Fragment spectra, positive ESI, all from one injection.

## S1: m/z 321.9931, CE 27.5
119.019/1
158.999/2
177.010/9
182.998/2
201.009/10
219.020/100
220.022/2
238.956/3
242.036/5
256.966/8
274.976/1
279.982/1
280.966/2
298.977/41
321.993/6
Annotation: No annotation.

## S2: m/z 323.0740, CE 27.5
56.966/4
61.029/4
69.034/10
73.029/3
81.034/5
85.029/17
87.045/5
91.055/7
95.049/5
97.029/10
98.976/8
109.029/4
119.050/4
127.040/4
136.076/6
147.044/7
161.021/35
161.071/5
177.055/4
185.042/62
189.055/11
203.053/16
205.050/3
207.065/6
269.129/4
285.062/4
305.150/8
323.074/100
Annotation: Peaks explained: 185.042 C6H10NaO5+, 161.021 C7H6NaO3+, 85.029 C4H5O2+. C13H16NaO8+; most likely C13H16O8 as [M+Na]+. No structure assigned. Likely class: Organooxygen compounds.
Chance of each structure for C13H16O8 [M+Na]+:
- 12% Benzoic acid + 1O, O-Hex, O=C(O)c1ccccc1OC1OC(CO)C(O)C(O)C1O
- 6% glucosyl salicylate, O=C(OC1OC(CO)C(O)C(O)C1O)c1ccccc1O
- 82% not listed

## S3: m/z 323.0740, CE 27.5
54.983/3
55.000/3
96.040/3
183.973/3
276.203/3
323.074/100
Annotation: No annotation.

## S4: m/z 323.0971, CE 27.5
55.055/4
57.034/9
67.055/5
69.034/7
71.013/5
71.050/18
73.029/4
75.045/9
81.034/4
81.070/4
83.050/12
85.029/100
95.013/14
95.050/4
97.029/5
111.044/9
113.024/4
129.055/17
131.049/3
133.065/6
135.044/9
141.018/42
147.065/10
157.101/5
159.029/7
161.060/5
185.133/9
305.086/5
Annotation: Fragment formulas: 141.018 C6H5O4+, 129.055 C6H9O3+, 85.029 C4H5O2+, 71.050 C4H7O+. Composition C12H19O10+; not identified further.

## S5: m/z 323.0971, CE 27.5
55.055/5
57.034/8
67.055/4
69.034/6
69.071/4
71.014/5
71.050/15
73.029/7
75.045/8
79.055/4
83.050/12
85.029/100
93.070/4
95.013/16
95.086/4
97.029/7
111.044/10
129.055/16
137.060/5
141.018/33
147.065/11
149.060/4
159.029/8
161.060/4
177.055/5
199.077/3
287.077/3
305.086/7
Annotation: Main product ions: 141.018 C6H5O4+, 95.013 C5H3O2+, 85.029 C4H5O2+. Composition C12H19O10+; not identified further.

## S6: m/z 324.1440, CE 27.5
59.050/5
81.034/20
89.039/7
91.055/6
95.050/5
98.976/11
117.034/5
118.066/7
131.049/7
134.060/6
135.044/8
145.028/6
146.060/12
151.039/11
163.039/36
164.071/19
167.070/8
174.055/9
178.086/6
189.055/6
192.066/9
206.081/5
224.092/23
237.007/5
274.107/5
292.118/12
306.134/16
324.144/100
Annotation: Fragment formulas: 224.092 C11H14NO4+, 163.039 C9H7O3+, 81.034 C5H5O+. Composition C16H22NO6+; not identified further.

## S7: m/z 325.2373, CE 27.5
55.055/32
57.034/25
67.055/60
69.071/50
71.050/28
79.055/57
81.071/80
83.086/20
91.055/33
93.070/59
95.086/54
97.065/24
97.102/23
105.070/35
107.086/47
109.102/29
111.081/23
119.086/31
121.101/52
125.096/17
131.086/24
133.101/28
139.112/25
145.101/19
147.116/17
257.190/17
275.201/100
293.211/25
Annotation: Fragment formulas: 275.201 C18H27O2+, 95.086 C7H11+, 93.070 C7H9+, 81.071 C6H9+, 79.055 C6H7+, 67.055 C5H7+. Composition C19H33O4+; not identified further.

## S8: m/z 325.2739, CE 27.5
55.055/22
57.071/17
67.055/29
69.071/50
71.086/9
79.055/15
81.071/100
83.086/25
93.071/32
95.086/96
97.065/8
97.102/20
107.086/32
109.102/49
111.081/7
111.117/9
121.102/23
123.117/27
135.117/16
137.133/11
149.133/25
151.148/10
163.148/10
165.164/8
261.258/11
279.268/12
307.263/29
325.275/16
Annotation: Composition C20H37O3+; not identified further.

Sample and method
Species named by the depositors: Gardenia jasminoides
MS platform: Q Exactive
Project: Reference metabolome of Gardenia jasminoides, several tissues, redundant spectra removed
